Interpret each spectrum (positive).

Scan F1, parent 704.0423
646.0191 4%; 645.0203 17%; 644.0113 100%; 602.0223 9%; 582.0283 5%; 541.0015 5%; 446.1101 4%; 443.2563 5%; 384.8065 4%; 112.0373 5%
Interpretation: Best formula C19H21ClF3N3O20 as [M+H]+; not identified further. RT = 77 s.
Annotated peaks: 112.0373 C3H5F3N+ | 644.0113 C18H18ClF3NO19+ loss of CH4N2O | 645.0203 C18H19ClF3NO19+• | 646.0191 C16H19ClF2N3O20+ loss of C3H3F

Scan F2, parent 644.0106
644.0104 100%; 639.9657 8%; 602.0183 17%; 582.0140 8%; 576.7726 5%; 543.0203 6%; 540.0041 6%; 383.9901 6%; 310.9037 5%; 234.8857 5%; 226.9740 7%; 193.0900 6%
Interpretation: No annotation. RT = 96 s

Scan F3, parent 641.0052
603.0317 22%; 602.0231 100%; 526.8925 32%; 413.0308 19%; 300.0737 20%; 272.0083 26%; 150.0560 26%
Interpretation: No annotation. RT = 106 s

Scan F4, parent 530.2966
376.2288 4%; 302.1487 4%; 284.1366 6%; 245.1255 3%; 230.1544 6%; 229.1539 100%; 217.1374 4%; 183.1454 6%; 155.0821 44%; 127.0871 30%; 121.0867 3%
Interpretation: Ion C27H40N5O6+, likely [M+H]+ of C27H39N5O6; structure open. Likely class: Polypeptides. RT = 210 s.
Candidates for C27H39N5O6 [M+H]+, with the chance of each: CCC(C)C(NC(=O)C1CCCN1C(=O)C(Cc1ccccc1)NC(=O)C1CCCN1C(=O)CN)C(=O)O: 0.49 | CC(C)CC(NC(=O)C1CCCN1C(=O)C(Cc1ccccc1)NC(=O)C1CCCN1C(=O)CN)C(=O)O: 0.21 | none of these: 0.30
Annotated peaks: 127.0871 C6H11N2O+ | 155.0821 C7H11N2O2+ | 229.1539 C11H21N2O3+ | 376.2288 C25H30NO2+

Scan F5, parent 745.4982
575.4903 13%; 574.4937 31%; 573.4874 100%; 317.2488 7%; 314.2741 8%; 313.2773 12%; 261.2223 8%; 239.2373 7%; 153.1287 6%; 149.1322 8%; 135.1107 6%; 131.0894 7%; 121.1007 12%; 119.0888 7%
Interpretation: Ion C40H74O10P+, likely [M+H]+ of C40H73O10P; structure open. Likely class: Glycerophospholipids. RT = 345 s.
Annotated peaks: 121.1007 C9H13+ | 149.1322 C11H17+ | 239.2373 C16H31O+ | 261.2223 C18H29O+ | 317.2488 C21H33O2+ | 573.4874 C37H65O4+

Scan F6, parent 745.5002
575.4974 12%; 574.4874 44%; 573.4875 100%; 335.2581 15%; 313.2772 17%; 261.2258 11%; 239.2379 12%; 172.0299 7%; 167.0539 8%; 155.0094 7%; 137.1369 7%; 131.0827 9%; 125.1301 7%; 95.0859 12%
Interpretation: Best ion formula, uncertain: C40H74O10P+. RT = 347 s.
Annotated peaks: 95.0859 C7H11+ | 155.0094 C3H8O5P+ | 167.0539 C5H11O6+ | 239.2379 C16H31O+ | 335.2581 C21H35O3+ | 573.4875 C37H65O4+

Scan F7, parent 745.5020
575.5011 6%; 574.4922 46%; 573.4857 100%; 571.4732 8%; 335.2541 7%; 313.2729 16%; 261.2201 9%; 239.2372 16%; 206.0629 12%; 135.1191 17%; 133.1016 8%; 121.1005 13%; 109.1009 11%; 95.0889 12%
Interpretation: Ion C40H74O10P+, likely [M+H]+ of C40H73O10P; structure open. Likely class: Glycerophospholipids. RT = 366 s.
Annotated peaks: 109.1009 C8H13+ | 121.1005 C9H13+ | 133.1016 C10H13+ | 239.2372 C16H31O+ | 261.2201 C18H29O+ | 313.2729 C19H37O3+ | 571.4732 C37H63O4+ | 573.4857 C37H65O4+ | 574.4922 C37H66O4+• | 575.5011 C37H67O4+

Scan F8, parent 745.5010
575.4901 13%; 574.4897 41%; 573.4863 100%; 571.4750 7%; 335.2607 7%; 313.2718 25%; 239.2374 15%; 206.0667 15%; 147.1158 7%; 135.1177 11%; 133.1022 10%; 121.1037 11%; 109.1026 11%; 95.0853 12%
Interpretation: Ion C40H74O10P+, likely [M+H]+ of C40H73O10P; structure open. Likely class: Glycerophospholipids. RT = 367 s.
Annotated peaks: 95.0853 C7H11+ | 135.1177 C10H15+ | 147.1158 C11H15+ | 239.2374 C16H31O+ | 313.2718 C19H37O3+ | 573.4863 C37H65O4+

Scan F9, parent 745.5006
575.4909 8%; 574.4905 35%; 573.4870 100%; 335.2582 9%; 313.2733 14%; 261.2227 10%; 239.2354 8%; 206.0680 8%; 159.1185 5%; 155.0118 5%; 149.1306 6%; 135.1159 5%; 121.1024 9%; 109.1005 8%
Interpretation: Ion C40H74O10P+, likely [M+H]+ of C40H73O10P; structure open. Likely class: Glycerophospholipids. RT = 396 s.
Annotated peaks: 109.1005 C8H13+ | 135.1159 C10H15+ | 313.2733 C19H37O3+ | 335.2582 C21H35O3+ | 573.4870 C37H65O4+

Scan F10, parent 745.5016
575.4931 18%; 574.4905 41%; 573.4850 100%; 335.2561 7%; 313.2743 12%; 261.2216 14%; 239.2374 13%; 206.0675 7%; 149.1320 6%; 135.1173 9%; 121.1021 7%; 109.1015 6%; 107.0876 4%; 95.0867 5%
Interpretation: Ion C40H74O10P+, likely [M+H]+ of C40H73O10P; structure open. Likely class: Glycerophospholipids. RT = 398 s.
Annotated peaks: 109.1015 C8H13+ | 135.1173 C10H15+ | 149.1320 C11H17+ | 239.2374 C16H31O+ | 261.2216 C18H29O+ | 313.2743 C19H37O3+ | 335.2561 C21H35O3+ | 573.4850 C37H65O4+

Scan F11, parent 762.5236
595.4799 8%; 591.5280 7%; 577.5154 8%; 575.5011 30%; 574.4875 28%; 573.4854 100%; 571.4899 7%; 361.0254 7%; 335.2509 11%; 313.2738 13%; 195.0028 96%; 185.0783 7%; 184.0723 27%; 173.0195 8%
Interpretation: The ion is C40H77NO10P+. Likely class: Glycerophospholipids. RT = 409 s.
Annotated peaks: 184.0723 C5H15NO4P+ | 313.2738 C19H37O3+ | 571.4899 C34H67O6+ | 573.4854 C37H65O4+ | 575.5011 C37H67O4+

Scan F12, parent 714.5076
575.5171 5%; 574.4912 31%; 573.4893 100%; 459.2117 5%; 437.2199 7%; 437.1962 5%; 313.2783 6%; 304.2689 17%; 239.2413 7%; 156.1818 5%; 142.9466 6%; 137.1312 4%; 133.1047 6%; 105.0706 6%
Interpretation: PE 34:3, C39H72NO8P, [M+H]+; phosphatidylethanolamine by its class-specific fragments. RT = 412 s.
Annotated peaks: 105.0706 C8H9+ | 459.2117 C22H36O8P+ | 573.4893 C37H65O4+

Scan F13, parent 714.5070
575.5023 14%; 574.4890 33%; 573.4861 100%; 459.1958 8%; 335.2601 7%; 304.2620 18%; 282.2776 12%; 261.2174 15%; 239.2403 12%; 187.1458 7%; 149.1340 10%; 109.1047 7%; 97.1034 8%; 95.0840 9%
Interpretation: PE 34:3, C39H72NO8P, [M+H]+; phosphatidylethanolamine by its class-specific fragments. RT = 413 s.
Annotated peaks: 282.2776 C18H36NO+ | 304.2620 C20H34NO+ | 573.4861 C37H65O4+ | 575.5023 C37H67O4+

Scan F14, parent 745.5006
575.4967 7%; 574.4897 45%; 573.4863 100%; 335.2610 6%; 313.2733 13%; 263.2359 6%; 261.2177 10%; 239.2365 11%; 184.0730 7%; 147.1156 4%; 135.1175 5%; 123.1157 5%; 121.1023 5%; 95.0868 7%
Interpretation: Ion C40H74O10P+, likely [M+H]+ of C40H73O10P; structure open. Likely class: Glycerophospholipids. RT = 429 s.
Annotated peaks: 135.1175 C10H15+ | 239.2365 C16H31O+ | 263.2359 C18H31O+ | 313.2733 C19H37O3+ | 573.4863 C37H65O4+

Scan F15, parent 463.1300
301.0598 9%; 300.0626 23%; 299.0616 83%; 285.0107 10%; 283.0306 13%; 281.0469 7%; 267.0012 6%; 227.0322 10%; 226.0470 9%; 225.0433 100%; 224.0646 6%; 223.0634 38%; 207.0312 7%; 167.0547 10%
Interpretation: The ion is C23H22F3N2O3S+. RT = 430 s

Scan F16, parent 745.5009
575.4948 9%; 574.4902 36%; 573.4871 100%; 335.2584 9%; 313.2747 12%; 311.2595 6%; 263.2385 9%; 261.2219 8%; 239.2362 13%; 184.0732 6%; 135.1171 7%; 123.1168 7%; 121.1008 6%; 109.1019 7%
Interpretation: Ion C40H74O10P+, likely [M+H]+ of C40H73O10P; structure open. Likely class: Glycerophospholipids. RT = 432 s.
Annotated peaks: 109.1019 C8H13+ | 121.1008 C9H13+ | 123.1168 C9H15+ | 135.1171 C10H15+ | 239.2362 C16H31O+ | 261.2219 C18H29O+ | 313.2747 C19H37O3+ | 335.2584 C21H35O3+ | 573.4871 C37H65O4+

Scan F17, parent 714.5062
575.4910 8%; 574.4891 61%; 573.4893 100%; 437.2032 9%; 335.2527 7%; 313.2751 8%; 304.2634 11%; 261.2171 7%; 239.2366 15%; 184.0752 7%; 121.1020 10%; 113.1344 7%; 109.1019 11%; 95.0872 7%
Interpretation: The ion is C39H73NO8P+. Likely class: Glycerophospholipids. RT = 443 s.
Annotated peaks: 109.1019 C8H13+ | 121.1020 C9H13+ | 184.0752 C12H10NO+ | 239.2366 C16H31O+ | 304.2634 C20H34NO+ | 573.4893 C37H65O4+

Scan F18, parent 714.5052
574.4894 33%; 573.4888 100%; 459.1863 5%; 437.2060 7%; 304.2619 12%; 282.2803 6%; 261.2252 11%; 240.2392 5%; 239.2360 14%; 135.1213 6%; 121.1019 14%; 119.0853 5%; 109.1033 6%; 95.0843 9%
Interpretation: Fragments are those of a phosphatidylethanolamine. Mass fits PE 34:3, C39H72NO8P, as [M+H]+. RT = 445 s.
Annotated peaks: 119.0853 C9H11+ | 121.1019 C9H13+ | 239.2360 C16H31O+ | 282.2803 C18H36NO+ | 304.2619 C20H34NO+ | 573.4888 C37H65O4+

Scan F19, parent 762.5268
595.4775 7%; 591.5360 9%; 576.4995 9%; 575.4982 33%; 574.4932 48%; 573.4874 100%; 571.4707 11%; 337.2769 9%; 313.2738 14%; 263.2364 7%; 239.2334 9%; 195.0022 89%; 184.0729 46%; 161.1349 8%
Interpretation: The ion is C40H77NO10P+. Likely class: Glycerophospholipids. RT = 445 s.
Annotated peaks: 184.0729 C5H15NO4P+ | 263.2364 C18H31O+ | 313.2738 C19H37O3+ | 571.4707 C37H63O4+ | 573.4874 C37H65O4+ | 591.5360 C38H71O4+

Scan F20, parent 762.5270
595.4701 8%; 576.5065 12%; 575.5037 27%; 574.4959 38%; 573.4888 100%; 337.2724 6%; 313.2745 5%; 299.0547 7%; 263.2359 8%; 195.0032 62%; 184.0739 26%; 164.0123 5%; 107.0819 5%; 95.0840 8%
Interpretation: The ion is C40H77NO10P+. Likely class: Glycerophospholipids. RT = 448 s.
Annotated peaks: 184.0739 C5H15NO4P+ | 263.2359 C18H31O+ | 313.2745 C19H37O3+ | 337.2724 C21H37O3+ | 573.4888 C37H65O4+ | 574.4959 C33H69NO4P+ | 575.5037 C37H67O4+

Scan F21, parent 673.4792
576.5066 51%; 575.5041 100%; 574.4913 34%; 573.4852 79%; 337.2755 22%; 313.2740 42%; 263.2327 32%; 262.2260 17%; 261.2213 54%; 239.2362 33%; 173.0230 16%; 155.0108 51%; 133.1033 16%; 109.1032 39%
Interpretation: [M+H]+ of PA 34:2, C37H69O8P. RT = 451 s.
Annotated peaks: 155.0108 C3H8O5P+ | 239.2362 C16H31O+ | 261.2213 C18H29O+ | 313.2740 C19H37O3+ | 573.4852 C37H65O4+ loss of H5O4P | 575.5041 C37H67O4+ loss of H3PO4

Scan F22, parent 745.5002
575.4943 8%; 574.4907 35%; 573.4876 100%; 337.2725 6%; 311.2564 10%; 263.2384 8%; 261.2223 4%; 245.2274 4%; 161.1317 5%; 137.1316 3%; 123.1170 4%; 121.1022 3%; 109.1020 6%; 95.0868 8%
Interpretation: Ion C40H74O10P+, likely [M+H]+ of C40H73O10P; structure open. Likely class: Glycerophospholipids. RT = 468 s.
Annotated peaks: 109.1020 C8H13+ | 161.1317 C12H17+ | 311.2564 C19H35O3+ | 337.2725 C21H37O3+ | 573.4876 C37H65O4+

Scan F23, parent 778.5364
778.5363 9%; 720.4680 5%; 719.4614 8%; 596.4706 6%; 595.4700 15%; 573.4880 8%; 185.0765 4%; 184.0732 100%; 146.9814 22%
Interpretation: [M+H]+ of PC 36:6, C44H76NO8P. RT = 471 s.
Annotated peaks: 184.0732 C5H15NO4P+ | 573.4880 C37H65O4+ | 719.4614 C41H68O8P+ loss of C3H9N | 778.5363 precursor

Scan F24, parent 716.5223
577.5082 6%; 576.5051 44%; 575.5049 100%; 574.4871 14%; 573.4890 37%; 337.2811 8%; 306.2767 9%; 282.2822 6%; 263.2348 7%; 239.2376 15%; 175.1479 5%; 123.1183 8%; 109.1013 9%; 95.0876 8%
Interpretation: The ion is C39H75NO8P+. Likely class: Glycerophospholipids. RT = 476 s.
Annotated peaks: 109.1013 C8H13+ | 175.1479 C13H19+ | 239.2376 C16H31O+ | 573.4890 C37H65O4+ | 575.5049 C37H67O4+

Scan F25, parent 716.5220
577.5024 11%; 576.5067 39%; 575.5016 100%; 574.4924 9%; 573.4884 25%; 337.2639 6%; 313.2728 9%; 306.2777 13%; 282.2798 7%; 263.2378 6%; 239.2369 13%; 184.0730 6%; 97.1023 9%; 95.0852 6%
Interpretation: The ion is C39H75NO8P+. Likely class: Glycerophospholipids. RT = 477 s.
Annotated peaks: 95.0852 C7H11+ | 184.0730 C5H15NO4P+ | 239.2369 C16H31O+ | 263.2378 C18H31O+ | 282.2798 C18H36NO+ | 306.2777 C20H36NO+ | 313.2728 C19H37O3+ | 573.4884 C37H65O4+ | 575.5016 C37H67O4+

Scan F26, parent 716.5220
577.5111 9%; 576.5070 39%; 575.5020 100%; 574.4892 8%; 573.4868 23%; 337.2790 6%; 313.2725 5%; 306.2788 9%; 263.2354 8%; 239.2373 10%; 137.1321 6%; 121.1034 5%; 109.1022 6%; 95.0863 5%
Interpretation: Lipid: PE 34:2 (C39H74NO8P, [M+H]+). RT = 479 s.
Annotated peaks: 95.0863 C7H11+ | 137.1321 C10H17+ | 239.2373 C16H31O+ | 263.2354 C18H31O+ | 306.2788 C20H36NO+ | 313.2725 C19H37O3+ | 573.4868 C37H65O4+ | 575.5020 C37H67O4+

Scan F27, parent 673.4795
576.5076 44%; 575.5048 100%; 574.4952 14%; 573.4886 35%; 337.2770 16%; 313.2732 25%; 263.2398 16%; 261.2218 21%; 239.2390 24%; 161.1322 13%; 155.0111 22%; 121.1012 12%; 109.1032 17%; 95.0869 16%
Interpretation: Ion C37H70O8P+, likely [M+H]+ of C37H69O8P; structure open. Likely class: Glycerophospholipids. RT = 483 s.
Annotated peaks: 121.1012 C9H13+ | 155.0111 C3H8O5P+ | 161.1322 C12H17+ | 261.2218 C18H29O+ | 313.2732 C19H37O3+ | 573.4886 C37H65O4+ loss of H5O4P | 574.4952 C37H66O4+• | 575.5048 C37H67O4+ loss of H3PO4

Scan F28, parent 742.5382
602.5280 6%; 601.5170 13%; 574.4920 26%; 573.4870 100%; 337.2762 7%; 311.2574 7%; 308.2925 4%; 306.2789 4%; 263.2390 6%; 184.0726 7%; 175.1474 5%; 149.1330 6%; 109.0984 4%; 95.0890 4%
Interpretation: The ion is C41H77NO8P+. Likely class: Glycerophospholipids. RT = 483 s.
Annotated peaks: 149.1330 C11H17+ | 175.1474 C13H19+ | 184.0726 C5H15NO4P+ | 306.2789 C20H36NO+ | 311.2574 C19H35O3+ | 573.4870 C37H65O4+ | 601.5170 C39H69O4+ | 602.5280 C35H73NO4P+

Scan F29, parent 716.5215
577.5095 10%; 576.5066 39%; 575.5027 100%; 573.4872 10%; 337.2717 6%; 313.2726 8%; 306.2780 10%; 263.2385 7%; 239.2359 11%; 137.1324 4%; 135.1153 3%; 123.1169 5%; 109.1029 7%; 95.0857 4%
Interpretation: phosphatidylethanolamine; PE 34:2; C39H74NO8P; [M+H]+. Sum composition; the individual chains are not resolved. RT = 484 s.
Annotated peaks: 123.1169 C9H15+ | 239.2359 C16H31O+ | 306.2780 C20H36NO+ | 313.2726 C19H37O3+ | 337.2717 C21H37O3+ | 573.4872 C37H65O4+ | 575.5027 C37H67O4+

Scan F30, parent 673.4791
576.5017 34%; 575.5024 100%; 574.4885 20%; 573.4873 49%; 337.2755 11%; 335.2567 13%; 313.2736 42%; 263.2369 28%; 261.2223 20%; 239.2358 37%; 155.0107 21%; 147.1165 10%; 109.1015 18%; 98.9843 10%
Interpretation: Ion C37H70O8P+, likely [M+H]+ of C37H69O8P; structure open. Likely class: Glycerophospholipids. RT = 486 s.
Annotated peaks: 98.9843 H4O4P+ | 109.1015 C8H13+ | 147.1165 C11H15+ | 155.0107 C3H8O5P+ | 239.2358 C16H31O+ | 261.2223 C18H29O+ | 263.2369 C18H31O+ | 313.2736 C19H37O3+ | 335.2567 C21H35O3+ | 573.4873 C37H65O4+ loss of H5O4P | 575.5024 C37H67O4+ loss of H3PO4

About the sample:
Mass spectrometer: maXis
Sample: run type: blank; method: C18 reversed phase LC, maXis Q-TOF, ESI positive
Title: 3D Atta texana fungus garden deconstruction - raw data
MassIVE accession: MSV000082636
